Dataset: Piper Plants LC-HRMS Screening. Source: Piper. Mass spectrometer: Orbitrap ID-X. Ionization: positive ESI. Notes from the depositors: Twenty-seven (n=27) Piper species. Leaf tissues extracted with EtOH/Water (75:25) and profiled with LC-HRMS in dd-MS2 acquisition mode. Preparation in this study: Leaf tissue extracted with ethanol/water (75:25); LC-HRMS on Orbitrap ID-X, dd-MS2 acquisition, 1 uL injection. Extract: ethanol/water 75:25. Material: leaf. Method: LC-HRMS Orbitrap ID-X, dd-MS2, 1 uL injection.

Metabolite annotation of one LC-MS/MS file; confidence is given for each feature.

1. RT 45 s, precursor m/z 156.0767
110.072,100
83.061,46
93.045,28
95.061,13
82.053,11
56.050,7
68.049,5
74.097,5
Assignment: Neutral losses: CH2O2 (formic acid (or H2O + CO)) to 110.072. Diagnostic: 110.072 histidine immonium. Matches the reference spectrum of histidine. Formula C6H9N3O2, ion [M+H]+, structure NC(Cc1cnc[nH]1)C(=O)O. Belongs to Carboxylic acids and derivatives.

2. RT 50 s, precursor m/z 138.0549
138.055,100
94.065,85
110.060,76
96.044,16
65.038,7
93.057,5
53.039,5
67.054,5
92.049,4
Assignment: Assigned ions: 110.060 C6H8NO+, 96.044 C5H6NO+, 94.065 C6H8N+, 65.038 C5H5+. The ion is C7H8NO2+. Likely class: Pyridines and derivatives.

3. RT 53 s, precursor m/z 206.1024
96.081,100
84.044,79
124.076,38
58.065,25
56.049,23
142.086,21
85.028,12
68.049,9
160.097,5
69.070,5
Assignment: Peaks explained: 124.076 C7H10NO+, 96.081 C6H10N+, 84.044 C4H6NO+, 58.065 C3H8N+. C8H16NO5+; most likely C8H15NO5 as [M+H]+. No structure assigned. Likely class: Carboxylic acids and derivatives.
Structure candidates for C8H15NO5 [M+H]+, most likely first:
2-(2-hydroxypropylamino)pentanedioic acid, CC(O)CNC(CCC(=O)O)C(=O)O, p=19%
none of these, p=81%

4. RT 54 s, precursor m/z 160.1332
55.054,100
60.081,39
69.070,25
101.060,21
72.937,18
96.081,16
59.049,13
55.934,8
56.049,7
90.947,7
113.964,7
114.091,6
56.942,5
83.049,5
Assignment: Fragments: 60.081 C3H10N+, 55.054 C4H7+. The ion is C8H18NO2+.

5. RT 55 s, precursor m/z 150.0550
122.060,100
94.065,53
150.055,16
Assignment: Assigned ions: 122.060 C7H8NO+, 94.065 C6H8N+. The ion is C8H8NO2+.

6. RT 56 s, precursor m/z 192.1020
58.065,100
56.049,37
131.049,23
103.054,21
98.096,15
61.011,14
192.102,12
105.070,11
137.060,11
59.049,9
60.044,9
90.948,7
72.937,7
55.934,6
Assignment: Fragment formulas: 137.060 C8H9O2+, 131.049 C9H7O+, 105.070 C8H9+, 103.054 C8H7+, 58.065 C3H8N+, 56.049 C3H6N+. The ion is C11H14NO2+.

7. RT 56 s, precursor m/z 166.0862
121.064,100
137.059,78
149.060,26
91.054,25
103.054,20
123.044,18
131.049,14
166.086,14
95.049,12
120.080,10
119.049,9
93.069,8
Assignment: Main product ions: 149.060 C9H9O2+, 137.059 C8H9O2+, 123.044 C7H7O2+, 121.064 C8H9O+, 103.054 C8H7+, 91.054 C7H7+. The ion is C9H12NO2+. Likely class: Tetrahydroisoquinolines.

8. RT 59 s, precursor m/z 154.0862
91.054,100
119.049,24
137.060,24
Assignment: Marker ions: 91.054 benzyl/tropylium. Putatively Dopamine (C8H11NO2, [M+H]+): NCCc1ccc(O)c(O)c1. (Phenols)

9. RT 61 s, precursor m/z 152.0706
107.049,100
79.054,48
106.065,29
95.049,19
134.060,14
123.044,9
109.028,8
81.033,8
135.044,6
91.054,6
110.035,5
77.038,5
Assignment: Assigned ions: 107.049 C7H7O+, 79.054 C6H7+. The ion is C8H10NO2+. Likely class: Phenols.

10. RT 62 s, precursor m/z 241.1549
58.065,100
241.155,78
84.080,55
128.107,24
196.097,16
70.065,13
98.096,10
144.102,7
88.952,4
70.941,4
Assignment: Assigned ions: 196.097 C10H14NO3+, 128.107 C7H14NO+, 98.096 C6H12N+, 84.080 C5H10N+, 70.065 C4H8N+, 58.065 C3H8N+. The ion is C12H21N2O3+. Likely class: Carboxylic acids and derivatives.
Structure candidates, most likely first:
N,N-dimethyl-prolyl-proline, C[N+]1(C)CCCC1C(=O)N1CCCC1C(=O)O as [M]+, p=30%
CN(C)CCC=CC(=O)N1CCCC1C(=O)O as [M+H]+ (in silico), p=3%
none of these, p=67%

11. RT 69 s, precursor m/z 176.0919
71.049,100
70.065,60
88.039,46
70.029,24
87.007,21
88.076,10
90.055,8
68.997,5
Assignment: Fragment formulas: 88.076 C4H10NO+, 88.039 C3H6NO2+, 87.007 C3H3O3+, 71.049 C4H7O+, 70.065 C4H8N+, 70.029 C3H4NO+. C7H14NO4+; most likely C7H13NO4 as [M+H]+. No structure assigned.
Structure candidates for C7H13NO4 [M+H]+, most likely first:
5-acetamido-2-hydroxypentanoic acid, CC(=O)NCCCC(O)C(=O)O, p=14%
2-acetamido-5-hydroxypentanoic acid, CC(=O)NC(CCCO)C(=O)O (in silico), p=8%
none of these, p=78%

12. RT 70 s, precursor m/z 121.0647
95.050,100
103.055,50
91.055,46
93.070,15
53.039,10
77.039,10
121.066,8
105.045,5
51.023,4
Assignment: Fragments: 103.055 C8H7+, 95.050 C6H7O+, 93.070 C7H9+, 91.055 C7H7+, 77.039 C6H5+, 53.039 C4H5+. The ion is C8H9O+.

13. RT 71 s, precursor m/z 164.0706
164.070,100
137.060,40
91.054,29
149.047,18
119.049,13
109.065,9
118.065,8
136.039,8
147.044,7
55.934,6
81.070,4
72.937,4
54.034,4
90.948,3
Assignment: Fragment formulas: 137.060 C8H9O2+, 91.054 C7H7+. The ion is C9H10NO2+.

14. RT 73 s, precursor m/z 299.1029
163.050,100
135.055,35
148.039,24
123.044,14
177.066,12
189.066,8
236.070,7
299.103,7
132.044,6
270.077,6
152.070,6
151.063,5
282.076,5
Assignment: Main product ions: 163.050 C8H7N2O2+, 148.039 C8H6NO2+, 135.055 C7H7N2O+. Tentative composition C16H15N2O4+.

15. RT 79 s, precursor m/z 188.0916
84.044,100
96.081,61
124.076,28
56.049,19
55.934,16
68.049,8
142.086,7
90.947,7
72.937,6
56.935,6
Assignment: Peaks explained: 142.086 C7H12NO2+, 124.076 C7H10NO+, 96.081 C6H10N+, 84.044 C4H6NO+, 68.049 C4H6N+, 56.049 C3H6N+. C8H14NO4+; most likely C8H13NO4 as [M+H]+. No structure assigned. Likely class: Carboxylic acids and derivatives.
Structure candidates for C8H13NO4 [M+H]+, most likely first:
1-(2-hydroxypropyl)-5-oxopyrrolidine-2-carboxylic acid, CC(O)CN1C(=O)CCC1C(=O)O, p=30%
2-(cyclopropylamino)pentanedioic acid, O=C(O)CCC(NC1CC1)C(=O)O, p=15%
2-(prop-2-enylamino)pentanedioic acid, C=CCNC(CCC(=O)O)C(=O)O, p=12%
none of these, p=43%

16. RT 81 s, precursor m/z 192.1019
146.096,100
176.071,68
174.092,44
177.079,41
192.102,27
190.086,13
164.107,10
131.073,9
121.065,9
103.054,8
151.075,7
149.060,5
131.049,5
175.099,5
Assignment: Main product ions: 176.071 C10H10NO2+, 174.092 C11H12NO+, 164.107 C10H14NO+, 146.096 C10H12N+. The ion is C11H14NO2+.

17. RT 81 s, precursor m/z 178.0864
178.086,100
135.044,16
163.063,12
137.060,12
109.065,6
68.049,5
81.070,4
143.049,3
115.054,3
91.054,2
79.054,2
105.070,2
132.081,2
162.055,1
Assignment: Assigned ions: 137.060 C8H9O2+, 135.044 C8H7O2+, 109.065 C7H9O+. The ion is C10H12NO2+.

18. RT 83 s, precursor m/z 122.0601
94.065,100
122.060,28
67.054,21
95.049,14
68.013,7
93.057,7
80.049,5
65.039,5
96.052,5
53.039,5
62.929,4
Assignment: Assigned ions: 95.049 C6H7O+, 94.065 C6H8N+, 80.049 C5H6N+, 68.013 C3H2NO+, 67.054 C5H7+, 65.039 C5H5+. The ion is C7H8NO+.

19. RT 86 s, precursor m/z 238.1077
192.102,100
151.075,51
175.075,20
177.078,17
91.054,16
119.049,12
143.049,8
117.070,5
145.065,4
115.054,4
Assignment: Assigned ions: 192.102 C11H14NO2+, 151.075 C9H11O2+. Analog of 3-Methyl-L-phenylalanine (Cc1cccc(CC(N)C(=O)O)c1); mass difference +58.0055, +C2H2O2. That gives C12H15NO4 ([M+H]+). The link is tentative.

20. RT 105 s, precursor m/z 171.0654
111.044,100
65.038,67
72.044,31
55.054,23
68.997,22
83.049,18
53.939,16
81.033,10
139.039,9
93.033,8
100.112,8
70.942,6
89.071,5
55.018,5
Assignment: Main product ions: 111.044 C6H7O2+, 65.038 C5H5+. C8H11O4+; most likely C8H10O4 as [M+H]+. No structure assigned.

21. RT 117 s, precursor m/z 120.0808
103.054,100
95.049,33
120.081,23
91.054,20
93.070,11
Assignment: Peaks explained: 103.054 C8H7+, 93.070 C7H9+, 91.054 C7H7+. The ion is C8H10N+.

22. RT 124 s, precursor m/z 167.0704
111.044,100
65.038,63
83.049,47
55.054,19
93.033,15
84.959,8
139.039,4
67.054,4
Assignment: Fragments: 111.044 C6H7O2+, 65.038 C5H5+. The ion is C9H11O3+.

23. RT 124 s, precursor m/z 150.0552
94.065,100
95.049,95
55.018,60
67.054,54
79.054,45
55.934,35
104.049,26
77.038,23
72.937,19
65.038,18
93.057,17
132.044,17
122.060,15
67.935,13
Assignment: Peaks explained: 95.049 C6H7O+, 94.065 C6H8N+, 55.018 C3H3O+. The ion is C8H8NO2+.

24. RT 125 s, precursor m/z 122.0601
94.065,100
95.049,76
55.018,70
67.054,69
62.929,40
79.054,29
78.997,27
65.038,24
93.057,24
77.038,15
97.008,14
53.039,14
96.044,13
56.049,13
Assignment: Main product ions: 95.049 C6H7O+, 94.065 C6H8N+, 79.054 C6H7+, 67.054 C5H7+, 65.038 C5H5+, 55.018 C3H3O+. The ion is C7H8NO+.

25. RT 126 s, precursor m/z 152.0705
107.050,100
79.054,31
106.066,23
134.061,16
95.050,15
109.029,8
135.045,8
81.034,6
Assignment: Fragment formulas: 107.050 C7H7O+, 106.066 C7H8N+, 79.054 C6H7+. The ion is C8H10NO2+. Likely class: Phenols.
Structure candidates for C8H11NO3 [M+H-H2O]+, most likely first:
Norepinephrine, NCC(O)c1ccc(O)c(O)c1, p=42%
2-(2-amino-1-hydroxyethyl)benzene-1,4-diol, NCC(O)c1cc(O)ccc1O, p=3%
none of these, p=55%

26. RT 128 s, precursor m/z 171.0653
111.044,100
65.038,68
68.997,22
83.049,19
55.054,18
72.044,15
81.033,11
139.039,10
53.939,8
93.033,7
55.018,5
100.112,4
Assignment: Assigned ions: 111.044 C6H7O2+, 65.038 C5H5+. C8H11O4+; most likely C8H10O4 as [M+H]+. No structure assigned.

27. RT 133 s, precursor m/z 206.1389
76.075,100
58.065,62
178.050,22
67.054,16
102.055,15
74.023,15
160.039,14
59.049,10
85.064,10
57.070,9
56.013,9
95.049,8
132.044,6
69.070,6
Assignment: Tentative: Dexpanthenol (C9H19NO4, [M+H]+), CC(C)(CO)C(O)C(=O)NCCCO, or a close isomer. Class: Lipids and lipid-like molecules > Fatty Acyls.

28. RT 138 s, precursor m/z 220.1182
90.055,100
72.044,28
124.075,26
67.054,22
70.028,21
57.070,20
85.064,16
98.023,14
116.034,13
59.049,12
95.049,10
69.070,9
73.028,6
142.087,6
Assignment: Fragments: 90.055 C3H8NO2+, 72.044 C3H6NO+. Level 2: pantothenic acid | C9H17NO5 | [M+H]+ | CC(C)(CO)C(O)C(=O)NCCC(=O)O. Compound class: Organic oxygen compounds / Organooxygen compounds.

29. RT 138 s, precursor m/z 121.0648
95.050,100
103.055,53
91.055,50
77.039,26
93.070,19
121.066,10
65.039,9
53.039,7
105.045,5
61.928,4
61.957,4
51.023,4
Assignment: Peaks explained: 103.055 C8H7+, 95.050 C6H7O+. The ion is C8H9O+.

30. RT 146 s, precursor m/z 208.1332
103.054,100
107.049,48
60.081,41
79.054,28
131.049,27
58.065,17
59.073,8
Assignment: Assigned ions: 107.049 C7H7O+, 103.054 C8H7+. [M+H]+, C12H17NO2, C[N+](C)(C)C(Cc1ccccc1)C(=O)[O-], Phenylalanine betaine [level 2]. Class: Organic acids and derivatives > Carboxylic acids and derivatives.

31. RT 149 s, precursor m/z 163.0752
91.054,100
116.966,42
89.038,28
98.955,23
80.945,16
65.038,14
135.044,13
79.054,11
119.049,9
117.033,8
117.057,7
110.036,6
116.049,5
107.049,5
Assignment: Main product ions: 135.044 C8H7O2+, 119.049 C8H7O+, 91.054 C7H7+, 89.038 C7H5+, 79.054 C6H7+, 65.038 C5H5+. The ion is C10H11O2+.

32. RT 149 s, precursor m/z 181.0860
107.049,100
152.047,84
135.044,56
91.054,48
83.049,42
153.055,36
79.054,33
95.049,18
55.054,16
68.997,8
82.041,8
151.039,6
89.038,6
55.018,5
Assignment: Main product ions: 153.055 C8H9O3+, 135.044 C8H7O2+, 107.049 C7H7O+, 91.054 C7H7+, 83.049 C5H7O+, 79.054 C6H7+. The ion is C10H13O3+.

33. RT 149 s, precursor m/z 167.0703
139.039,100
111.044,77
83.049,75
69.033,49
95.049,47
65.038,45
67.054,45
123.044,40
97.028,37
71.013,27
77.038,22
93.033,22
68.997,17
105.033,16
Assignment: Main product ions: 139.039 C7H7O3+, 111.044 C6H7O2+, 83.049 C5H7O+, 69.033 C4H5O+. C9H11O3+; most likely C9H10O3 as [M+H]+. No structure assigned.
